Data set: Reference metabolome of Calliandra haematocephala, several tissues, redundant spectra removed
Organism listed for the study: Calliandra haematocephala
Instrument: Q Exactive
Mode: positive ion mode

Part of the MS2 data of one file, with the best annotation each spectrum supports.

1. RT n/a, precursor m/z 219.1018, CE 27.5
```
91.055, 16 (C7H7+ loss of C6H8O3)
115.055, 12 (C9H7+ loss of C4H8O3)
128.062, 10 (C10H8+•)
129.070, 37 (C10H9+ loss of C3H6O3)
131.050, 10 (C9H7O+ loss of C4H8O2)
131.086, 44 (C10H11+ loss of C3H4O3)
141.070, 39 (C11H9+ loss of C2H6O3)
144.057, 9
145.065, 10 (C10H9O+ loss of C3H6O2)
151.039, 12 (C8H7O3+ loss of C5H8)
157.065, 22 (C11H9O+ loss of C2H6O2)
158.073, 24 (C11H10O+•)
159.081, 28 (C11H11O+ loss of C2H4O2)
169.065, 13 (C12H9O+ loss of CH6O2)
170.073, 8
174.068, 80 (C11H10O2+•)
175.076, 30 (C11H11O2+ loss of C2H4O)
186.068, 18 (C12H10O2+•)
189.091, 100 (C12H13O2+ loss of CH2O)
191.106, 8 (C12H15O2+ loss of CO)
201.091, 45 (C13H13O2+ loss of H2O)
219.102, 97 (precursor)
```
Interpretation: Composition C13H15O3+; not identified further.

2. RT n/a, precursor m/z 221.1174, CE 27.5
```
79.055, 13 (C6H7+ loss of C7H10O3)
81.071, 16 (C6H9+ loss of C7H8O3)
83.050, 13 (C5H7O+ loss of C8H10O2)
91.055, 27 (C7H7+ loss of C6H10O3)
93.071, 20 (C7H9+ loss of C6H8O3)
105.070, 46 (C8H9+ loss of C5H8O3)
107.086, 20 (C8H11+ loss of C5H6O3)
119.086, 30 (C9H11+ loss of C4H6O3)
123.081, 61 (C8H11O+ loss of C5H6O2)
133.065, 16 (C9H9O+ loss of C4H8O2)
133.101, 60 (C10H13+ loss of C3H4O3)
138.104, 20
147.044, 15 (C9H7O2+ loss of C4H10O)
147.117, 26 (C11H15+ loss of C2H2O3)
149.024, 60 (C8H5O3+ loss of C5H12)
157.101, 18 (C12H13+ loss of CH2O2 + H2O)
161.096, 56 (C11H13O+ loss of C2H4O2)
175.112, 100 (C12H15O+ loss of CH2O2)
177.091, 61 (C11H13O2+ loss of C2H4O)
179.107, 19 (C11H15O2+ loss of C2H2O)
203.107, 23 (C13H15O2+ loss of H2O)
221.118, 51 (precursor)
```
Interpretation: C13H17O3+; most likely C13H16O3 as [M+H]+. No structure assigned.

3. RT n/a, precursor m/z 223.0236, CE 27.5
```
53.039, 2
65.039, 13
77.039, 4 (C6H5+ loss of C4H2O6)
93.034, 8 (C6H5O+ loss of C4H2O5)
93.070, 2
95.050, 2
105.034, 9 (C7H5O+ loss of C3H2O5)
105.070, 2
111.044, 8
121.029, 12 (C7H5O2+ loss of C3H2O4)
121.101, 2
123.044, 6 (C7H7O2+ loss of C3O4)
133.029, 18 (C8H5O2+ loss of C2H2O4)
139.039, 44 (C7H7O3+ loss of C3O3)
149.024, 17 (C8H5O3+ loss of C2H2O3)
151.039, 4 (C8H7O3+ loss of C2O3)
167.034, 16 (C8H7O4+ loss of C2O2)
177.018, 17 (C9H5O4+ loss of CH2O2)
194.021, 2
195.029, 50 (C9H7O5+ loss of CO)
205.013, 2
223.024, 100 (precursor)
```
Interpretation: Composition C10H7O6+; not identified further.

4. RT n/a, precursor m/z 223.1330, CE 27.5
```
67.055, 24 (C5H7+ loss of C8H12O3)
79.055, 28 (C6H7+ loss of C7H12O3)
81.071, 55 (C6H9+ loss of C7H10O3)
85.029, 50 (C4H5O2+ loss of C9H14O)
91.055, 30 (C7H7+ loss of C6H12O3)
93.070, 58 (C7H9+ loss of C6H10O3)
95.050, 26 (C6H7O+ loss of C7H12O2)
95.086, 22 (C7H11+ loss of C6H8O3)
97.065, 21 (C6H9O+ loss of C7H10O2)
105.070, 46 (C8H9+ loss of C5H10O3)
107.086, 25 (C8H11+ loss of C5H8O3)
109.102, 21 (C8H13+ loss of C5H6O3)
113.024, 26 (C5H5O3+ loss of C8H14)
119.086, 30 (C9H11+ loss of C4H8O3)
121.065, 45 (C8H9O+ loss of C5H10O2)
123.044, 24 (C7H7O2+ loss of C6H12O)
149.060, 100 (C9H9O2+ loss of C4H10O)
159.117, 33 (C12H15+ loss of CH2O2 + H2O)
163.112, 23 (C11H15O+ loss of C2H4O2)
167.070, 56 (C9H11O3+ loss of C4H8)
205.122, 25 (C13H17O2+ loss of H2O)
223.133, 30 (precursor)
```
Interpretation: Composition C13H19O3+; not identified further.

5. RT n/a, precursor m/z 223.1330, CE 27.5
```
55.019, 1 (C3H3O+ loss of C10H16O2)
55.055, 6 (C4H7+ loss of C9H12O3)
67.055, 6 (C5H7+ loss of C8H12O3)
69.071, 5 (C5H9+ loss of C8H10O3)
79.055, 4 (C6H7+ loss of C7H12O3)
81.034, 11 (C5H5O+ loss of C8H14O2)
81.071, 4 (C6H9+ loss of C7H10O3)
83.086, 2 (C6H11+ loss of C7H8O3)
91.055, 2 (C7H7+ loss of C6H12O3)
93.071, 3 (C7H9+ loss of C6H10O3)
94.042, 4 (C6H6O+•)
95.050, 11 (C6H7O+ loss of C7H12O2)
95.086, 2 (C7H11+ loss of C6H8O3)
105.070, 1 (C8H9+ loss of C5H10O3)
107.050, 6 (C7H7O+ loss of C6H12O2)
107.086, 1 (C8H11+ loss of C5H8O3)
117.070, 1 (C9H9+ loss of C4H10O3)
119.086, 1 (C9H11+ loss of C4H8O3)
131.086, 1 (C10H11+ loss of C3H8O3)
149.024, 1
205.122, 1 (C13H17O2+ loss of H2O)
223.133, 100 (precursor)
```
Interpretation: Composition C13H19O3+; not identified further.

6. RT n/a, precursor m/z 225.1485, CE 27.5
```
61.029, 31 (C2H5O2+ loss of C11H16O)
67.055, 32 (C5H7+ loss of C8H14O3)
69.034, 100 (C4H5O+ loss of C9H16O2)
69.071, 30 (C5H9+ loss of C8H12O3)
81.071, 60 (C6H9+ loss of C7H12O3)
91.055, 29 (C7H7+ loss of C6H14O3)
93.071, 44 (C7H9+ loss of C6H12O3)
95.086, 38 (C7H11+ loss of C6H10O3)
105.070, 83 (C8H9+ loss of C5H12O3)
107.086, 33 (C8H11+ loss of C5H10O3)
109.065, 45 (C7H9O+ loss of C6H12O2)
119.086, 56 (C9H11+ loss of C4H10O3)
121.102, 48 (C9H13+ loss of C4H8O3)
123.081, 31 (C8H11O+ loss of C5H10O2)
133.102, 56 (C10H13+ loss of C3H8O3)
137.096, 63 (C9H13O+ loss of C4H8O2)
147.117, 70 (C11H15+ loss of C2H6O3)
151.112, 44 (C10H15O+ loss of C3H6O2)
161.133, 32 (C12H17+ loss of CH2O2 + H2O)
189.128, 45 (C13H17O+ loss of 2 H2O)
207.139, 41 (C13H19O2+ loss of H2O)
225.148, 47 (precursor)
```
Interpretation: C13H21O3+; most likely C13H20O3 as [M+H]+. No structure assigned.

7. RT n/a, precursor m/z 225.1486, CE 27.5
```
61.029, 65 (C2H5O2+ loss of C11H16O)
69.034, 18 (C4H5O+ loss of C9H16O2)
69.071, 18 (C5H9+ loss of C8H12O3)
71.050, 22 (C4H7O+ loss of C9H14O2)
81.071, 20 (C6H9+ loss of C7H12O3)
93.071, 22 (C7H9+ loss of C6H12O3)
95.086, 20 (C7H11+ loss of C6H10O3)
105.070, 41 (C8H9+ loss of C5H12O3)
107.086, 19 (C8H11+ loss of C5H10O3)
109.065, 30 (C7H9O+ loss of C6H12O2)
115.076, 16 (C6H11O2+ loss of C7H10O)
119.086, 37 (C9H11+ loss of C4H10O3)
121.101, 24 (C9H13+ loss of C4H8O3)
123.081, 22 (C8H11O+ loss of C5H10O2)
137.096, 28 (C9H13O+ loss of C4H8O2)
147.117, 45 (C11H15+ loss of C2H6O3)
149.096, 32 (C10H13O+ loss of C3H8O2)
151.112, 22 (C10H15O+ loss of C3H6O2)
165.128, 44 (C11H17O+ loss of C2H4O2)
189.127, 18 (C13H17O+ loss of 2 H2O)
207.138, 21 (C13H19O2+ loss of H2O)
225.149, 100 (precursor)
```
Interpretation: C13H21O3+; most likely C13H20O3 as [M+H]+. No structure assigned.
Ranked candidates for C13H20O3 [M+H]+: CC1=CC(=O)CC(C)(C)C1C=CC(O)CO 10%; other 90%

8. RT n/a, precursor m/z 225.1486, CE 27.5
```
59.050, 12 (C3H7O+ loss of C10H14O2)
69.034, 17 (C4H5O+ loss of C9H16O2)
79.055, 14 (C6H7+ loss of C7H14O3)
81.071, 22 (C6H9+ loss of C7H12O3)
83.050, 12 (C5H7O+ loss of C8H14O2)
87.045, 17 (C4H7O2+ loss of C9H14O)
91.055, 21 (C7H7+ loss of C6H14O3)
93.070, 47 (C7H9+ loss of C6H12O3)
95.086, 18 (C7H11+ loss of C6H10O3)
105.070, 45 (C8H9+ loss of C5H12O3)
107.086, 36 (C8H11+ loss of C5H10O3)
109.065, 13 (C7H9O+ loss of C6H12O2)
119.086, 23 (C9H11+ loss of C4H10O3)
121.102, 15 (C9H13+ loss of C4H8O3)
123.081, 16 (C8H11O+ loss of C5H10O2)
133.101, 12 (C10H13+ loss of C3H8O3)
147.117, 14 (C11H15+ loss of C2H6O3)
151.112, 100 (C10H15O+ loss of C3H6O2)
161.133, 18 (C12H17+ loss of CH2O2 + H2O)
189.128, 19 (C13H17O+ loss of 2 H2O)
207.138, 98 (C13H19O2+ loss of H2O)
225.148, 15 (precursor)
```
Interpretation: C13H21O3+; most likely C13H20O3 as [M+H]+. No structure assigned.

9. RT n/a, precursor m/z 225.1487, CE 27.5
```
67.055, 24 (C5H7+ loss of C8H14O3)
69.034, 100 (C4H5O+ loss of C9H16O2)
79.055, 21 (C6H7+ loss of C7H14O3)
81.071, 43 (C6H9+ loss of C7H12O3)
91.055, 17 (C7H7+ loss of C6H14O3)
93.071, 21 (C7H9+ loss of C6H12O3)
95.050, 18 (C6H7O+ loss of C7H14O2)
95.086, 21 (C7H11+ loss of C6H10O3)
105.070, 55 (C8H9+ loss of C5H12O3)
107.086, 22 (C8H11+ loss of C5H10O3)
109.065, 24 (C7H9O+ loss of C6H12O2)
119.086, 41 (C9H11+ loss of C4H10O3)
121.102, 30 (C9H13+ loss of C4H8O3)
123.045, 19 (C7H7O2+ loss of C6H14O)
123.081, 14 (C8H11O+ loss of C5H10O2)
133.101, 53 (C10H13+ loss of C3H8O3)
137.096, 45 (C9H13O+ loss of C4H8O2)
139.112, 24 (C9H15O+ loss of C4H6O2)
147.117, 36 (C11H15+ loss of C2H6O3)
161.132, 18 (C12H17+ loss of CH2O2 + H2O)
189.127, 28 (C13H17O+ loss of 2 H2O)
207.138, 36 (C13H19O2+ loss of H2O)
```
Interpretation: C13H21O3+; most likely C13H20O3 as [M+H]+. No structure assigned.

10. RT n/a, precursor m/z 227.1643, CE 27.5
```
55.055, 17 (C4H7+ loss of C9H16O3)
69.071, 15 (C5H9+ loss of C8H14O3)
71.050, 24 (C4H7O+ loss of C9H16O2)
79.055, 13 (C6H7+ loss of C7H16O3)
81.071, 24 (C6H9+ loss of C7H14O3)
93.071, 22 (C7H9+ loss of C6H14O3)
95.050, 100 (C6H7O+ loss of C7H16O2)
95.086, 21 (C7H11+ loss of C6H12O3)
97.065, 18 (C6H9O+ loss of C7H14O2)
99.045, 19 (C5H7O2+ loss of C8H16O)
99.081, 28 (C6H11O+ loss of C7H12O2)
107.086, 31 (C8H11+ loss of C5H12O3)
109.065, 16 (C7H9O+ loss of C6H14O2)
109.102, 14 (C8H13+ loss of C5H10O3)
121.101, 18 (C9H13+ loss of C4H10O3)
133.101, 32 (C10H13+ loss of C3H10O3)
153.091, 29 (C9H13O2+ loss of C4H10O)
167.071, 38
171.102, 15 (C9H15O3+ loss of C4H8)
173.133, 15 (C13H17+ loss of 3 H2O)
209.153, 17 (C13H21O2+ loss of H2O)
227.163, 45 (precursor)
```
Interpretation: C13H23O3+; most likely C13H22O3 as [M+H]+. No structure assigned.

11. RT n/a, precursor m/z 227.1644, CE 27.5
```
55.055, 21 (C4H7+ loss of C9H16O3)
67.055, 20 (C5H7+ loss of C8H16O3)
69.071, 22 (C5H9+ loss of C8H14O3)
71.050, 30 (C4H7O+ loss of C9H16O2)
81.071, 38 (C6H9+ loss of C7H14O3)
93.071, 32 (C7H9+ loss of C6H14O3)
95.050, 100 (C6H7O+ loss of C7H16O2)
95.086, 35 (C7H11+ loss of C6H12O3)
97.065, 23 (C6H9O+ loss of C7H14O2)
99.045, 41 (C5H7O2+ loss of C8H16O)
99.081, 21 (C6H11O+ loss of C7H12O2)
100.113, 28
105.070, 21 (C8H9+ loss of C5H14O3)
107.086, 49 (C8H11+ loss of C5H12O3)
109.102, 22 (C8H13+ loss of C5H10O3)
121.102, 34 (C9H13+ loss of C4H10O3)
133.101, 40 (C10H13+ loss of C3H10O3)
153.019, 21
153.091, 24 (C9H13O2+ loss of C4H10O)
167.071, 60
209.153, 24 (C13H21O2+ loss of H2O)
227.163, 43 (precursor)
```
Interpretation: C13H23O3+; most likely C13H22O3 as [M+H]+. No structure assigned.

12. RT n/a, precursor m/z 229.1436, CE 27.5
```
55.055, 10 (C4H7+ loss of C8H14O4)
57.034, 17 (C3H5O+ loss of C9H16O3)
59.050, 4 (C3H7O+ loss of C9H14O3)
67.055, 100 (C5H7+ loss of C7H14O4)
71.050, 3
79.055, 3
81.071, 14 (C6H9+ loss of C6H12O4)
83.086, 7 (C6H11+ loss of C6H10O4)
85.065, 4
91.055, 8 (C7H7+ loss of C5H14O4)
93.071, 4 (C7H9+ loss of C5H12O4)
95.086, 6 (C7H11+ loss of C5H10O4)
107.086, 3
109.102, 85 (C8H13+ loss of C4H8O4)
111.081, 4 (C7H11O+ loss of C5H10O3)
119.086, 7 (C9H11+ loss of C3H10O4)
137.096, 3
155.107, 7 (C9H15O2+ loss of C3H6O2)
173.118, 20 (C9H17O3+ loss of C3H4O)
229.143, 26 (precursor)
```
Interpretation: C12H21O4+; most likely C12H20O4 as [M+H]+. No structure assigned.

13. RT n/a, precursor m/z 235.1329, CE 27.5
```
57.071, 27 (C4H9+ loss of C10H10O3)
67.055, 27 (C5H7+ loss of C9H12O3)
79.055, 63 (C6H7+ loss of C8H12O3)
81.071, 85 (C6H9+ loss of C8H10O3)
91.055, 47 (C7H7+ loss of C7H12O3)
93.071, 64 (C7H9+ loss of C7H10O3)
95.086, 26 (C7H11+ loss of C7H8O3)
105.070, 70 (C8H9+ loss of C6H10O3)
107.086, 36 (C8H11+ loss of C6H8O3)
109.065, 59 (C7H9O+ loss of C7H10O2)
119.086, 41 (C9H11+ loss of C5H8O3)
121.065, 100 (C8H9O+ loss of C6H10O2)
133.101, 29 (C10H13+ loss of C4H6O3)
143.086, 25 (C11H11+ loss of C3H8O3)
147.117, 30 (C11H15+ loss of C3H4O3)
157.101, 41 (C12H13+ loss of C2H6O3)
171.117, 34 (C13H15+ loss of CH2O2 + H2O)
175.112, 47 (C12H15O+ loss of C2H4O2)
189.128, 44 (C13H17O+ loss of CH2O2)
199.112, 41 (C14H15O+ loss of 2 H2O)
217.123, 74 (C14H17O2+ loss of H2O)
235.133, 58 (precursor)
```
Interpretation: Composition C14H19O3+; not identified further.

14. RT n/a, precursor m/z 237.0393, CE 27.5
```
55.019, 3
79.055, 9
89.039, 5 (C7H5+ loss of C4H4O6)
91.055, 10 (C7H7+ loss of C4H2O6)
95.050, 4
107.050, 17 (C7H7O+ loss of C4H2O5)
111.045, 5
117.034, 5 (C8H5O+ loss of C3H4O5)
119.050, 9 (C8H7O+ loss of C3H2O5)
135.044, 16 (C8H7O2+ loss of C3H2O4)
139.039, 15 (C7H7O3+ loss of C4H2O3)
145.028, 7 (C9H5O2+ loss of C2H4O4)
147.044, 15 (C9H7O2+ loss of C2H2O4)
153.018, 5 (C7H5O4+ loss of C4H4O2)
163.039, 92 (C9H7O3+ loss of C2H2O3)
167.034, 5 (C8H7O4+ loss of C3H2O2)
175.039, 4 (C10H7O3+ loss of CH2O3)
181.050, 5 (C9H9O4+ loss of C2O2)
191.034, 100 (C10H7O4+ loss of CH2O2)
209.045, 31 (C10H9O5+ loss of CO)
219.029, 44 (C11H7O5+ loss of H2O)
237.040, 60 (precursor)
```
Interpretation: C11H9O6+; most likely C11H8O6 as [M+H]+. No structure assigned.

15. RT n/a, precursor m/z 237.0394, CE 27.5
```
69.034, 8 (C4H5O+ loss of C7H4O5)
79.055, 18
81.071, 21
91.055, 10 (C7H7+ loss of C4H2O6)
93.071, 7
99.081, 6
107.050, 18 (C7H7O+ loss of C4H2O5)
107.086, 12
109.102, 7
119.049, 8 (C8H7O+ loss of C3H2O5)
133.101, 15
135.044, 12 (C8H7O2+ loss of C3H2O4)
137.096, 10
139.039, 12 (C7H7O3+ loss of C4H2O3)
145.028, 6 (C9H5O2+ loss of C2H4O4)
147.044, 11 (C9H7O2+ loss of C2H2O4)
151.112, 7
163.039, 77 (C9H7O3+ loss of C2H2O3)
191.034, 100 (C10H7O4+ loss of CH2O2)
209.045, 23 (C10H9O5+ loss of CO)
219.029, 36 (C11H7O5+ loss of H2O)
237.040, 57 (precursor)
```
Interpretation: C11H9O6+; most likely C11H8O6 as [M+H]+. No structure assigned.

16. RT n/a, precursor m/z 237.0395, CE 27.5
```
79.055, 7
91.055, 5 (C7H7+ loss of C4H2O6)
107.050, 13 (C7H7O+ loss of C4H2O5)
117.034, 5 (C8H5O+ loss of C3H4O5)
119.049, 4
135.044, 8 (C8H7O2+ loss of C3H2O4)
139.039, 6 (C7H7O3+ loss of C4H2O3)
145.028, 4 (C9H5O2+ loss of C2H4O4)
147.044, 3
163.039, 60 (C9H7O3+ loss of C2H2O3)
191.034, 100 (C10H7O4+ loss of CH2O2)
209.045, 24 (C10H9O5+ loss of CO)
219.029, 23 (C11H7O5+ loss of H2O)
237.040, 42 (precursor)
```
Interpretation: C11H9O6+; most likely C11H8O6 as [M+H]+. No structure assigned.

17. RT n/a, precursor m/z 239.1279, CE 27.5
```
67.055, 59 (C5H7+ loss of C8H12O4)
81.071, 85 (C6H9+ loss of C7H10O4)
83.050, 54 (C5H7O+ loss of C8H12O3)
91.055, 46 (C7H7+ loss of C6H12O4)
93.070, 43 (C7H9+ loss of C6H10O4)
95.050, 57 (C6H7O+ loss of C7H12O3)
95.086, 90 (C7H11+ loss of C6H8O4)
99.045, 55 (C5H7O2+ loss of C8H12O2)
99.081, 43 (C6H11O+ loss of C7H8O3)
105.070, 58 (C8H9+ loss of C5H10O4)
109.065, 100 (C7H9O+ loss of C6H10O3)
113.060, 69 (C6H9O2+ loss of C7H10O2)
123.081, 61 (C8H11O+ loss of C5H8O3)
133.101, 57 (C10H13+ loss of C3H6O4)
137.060, 56 (C8H9O2+ loss of C5H10O2)
141.091, 57 (C8H13O2+ loss of C5H6O2)
147.117, 55 (C11H15+ loss of C2H4O4)
175.112, 75 (C12H15O+ loss of CH2O2 + H2O)
193.122, 63 (C12H17O2+ loss of CH2O2)
203.107, 42 (C13H15O2+ loss of 2 H2O)
221.117, 90 (C13H17O3+ loss of H2O)
239.127, 45 (precursor)
```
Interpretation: C13H19O4+; most likely C13H18O4 as [M+H]+. No structure assigned.

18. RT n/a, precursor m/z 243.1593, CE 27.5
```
55.055, 21 (C4H7+ loss of C9H16O4)
57.034, 15 (C3H5O+ loss of C10H18O3)
57.071, 17 (C4H9+ loss of C9H14O4)
67.055, 67 (C5H7+ loss of C8H16O4)
71.086, 14 (C5H11+ loss of C8H12O4)
79.055, 24 (C6H7+ loss of C7H16O4)
81.071, 100 (C6H9+ loss of C7H14O4)
83.086, 15 (C6H11+ loss of C7H12O4)
85.066, 16 (C5H9O+ loss of C8H14O3)
88.076, 25
91.055, 29 (C7H7+ loss of C6H16O4)
93.071, 19 (C7H9+ loss of C6H14O4)
95.050, 12 (C6H7O+ loss of C7H16O3)
95.086, 22 (C7H11+ loss of C6H12O4)
105.070, 18 (C8H9+ loss of C5H14O4)
107.086, 16 (C8H11+ loss of C5H12O4)
123.117, 21 (C9H15+ loss of C4H8O4)
131.085, 13 (C10H11+ loss of C3H12O4)
133.101, 17 (C10H13+ loss of C3H10O4)
147.116, 23 (C11H15+ loss of C2H8O4)
157.102, 12 (C12H13+ loss of CH10O4)
243.158, 31 (precursor)
```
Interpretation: Composition C13H23O4+; not identified further.
Ranked candidates for C13H22O4 [M+H]+: O=C(CCCCCCCC1CO1)OCC1CO1 (in silico) 8%; other 92%

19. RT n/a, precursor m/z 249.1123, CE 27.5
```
81.071, 7 (C6H9+ loss of C8H8O4)
91.055, 10 (C7H7+ loss of C7H10O4)
95.086, 5 (C7H11+ loss of C7H6O4)
105.070, 5 (C8H9+ loss of C6H8O4)
115.054, 5 (C9H7+ loss of C5H10O4)
128.062, 9 (C10H8+•)
129.070, 19 (C10H9+ loss of C4H8O4)
131.086, 20 (C10H11+ loss of C4H6O4)
141.070, 9 (C11H9+ loss of C3H8O4)
144.057, 10 (C10H8O+•)
145.065, 6 (C10H9O+ loss of C4H8O3)
157.065, 9 (C11H9O+ loss of C3H8O3)
159.080, 26 (C11H11O+ loss of C3H6O3)
161.096, 9 (C11H13O+ loss of C3H4O3)
170.073, 9 (C12H10O+•)
171.081, 5 (C12H11O+ loss of C2H6O3)
187.076, 17 (C12H11O2+ loss of C2H6O2)
189.091, 10 (C12H13O2+ loss of C2H4O2)
203.070, 6 (C12H11O3+ loss of C2H6O)
204.078, 12 (C12H12O3+•)
231.102, 8 (C14H15O3+ loss of H2O)
249.112, 100 (precursor)
```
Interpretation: Composition C14H17O4+; not identified further.

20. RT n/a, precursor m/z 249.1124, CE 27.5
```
91.055, 7 (C7H7+ loss of C7H10O4)
115.055, 6 (C9H7+ loss of C5H10O4)
128.062, 10 (C10H8+•)
129.070, 20 (C10H9+ loss of C4H8O4)
131.086, 18 (C10H11+ loss of C4H6O4)
141.070, 11 (C11H9+ loss of C3H8O4)
142.078, 5 (C11H10+•)
144.057, 11 (C10H8O+•)
145.065, 6 (C10H9O+ loss of C4H8O3)
157.065, 10 (C11H9O+ loss of C3H8O3)
159.081, 28 (C11H11O+ loss of C3H6O3)
161.096, 7 (C11H13O+ loss of C3H4O3)
169.077, 4
170.073, 9 (C12H10O+•)
171.080, 7 (C12H11O+ loss of C2H6O3)
173.060, 5 (C11H9O2+ loss of C3H8O2)
187.076, 19 (C12H11O2+ loss of C2H6O2)
189.091, 10 (C12H13O2+ loss of C2H4O2)
203.071, 6 (C12H11O3+ loss of C2H6O)
204.078, 14 (C12H12O3+•)
231.102, 7 (C14H15O3+ loss of H2O)
249.112, 100 (precursor)
```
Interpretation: Composition C14H17O4+; not identified further.
